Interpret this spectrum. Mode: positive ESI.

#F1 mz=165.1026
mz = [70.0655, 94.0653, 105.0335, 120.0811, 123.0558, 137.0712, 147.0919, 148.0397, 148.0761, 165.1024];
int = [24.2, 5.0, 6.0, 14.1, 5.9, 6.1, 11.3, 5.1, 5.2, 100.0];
label = ["C4H8N+ loss of C5H5NO", "C6H8N+ loss of C3H5NO", "C7H5O+ loss of C2H8N2", "C8H10N+ loss of CH3NO", "C6H7N2O+ loss of C3H6", "C7H9N2O+ loss of C2H4", "C9H11N2+ loss of H2O", "", "C9H10NO+ loss of NH3", "C9H13N2O+ (precursor)"]
ID: Ion formula C9H13N2O+; adduct and structure open. Retention 0.6 min.

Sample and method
Species: Homo sapiens
Instrument: Q Exactive
Material: tooth crown (enamel and dentin)
Method: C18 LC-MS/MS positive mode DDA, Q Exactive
Treatment: peroxymonosulfate bleaching
Dataset: phase 3 300 human teeth samples
Repository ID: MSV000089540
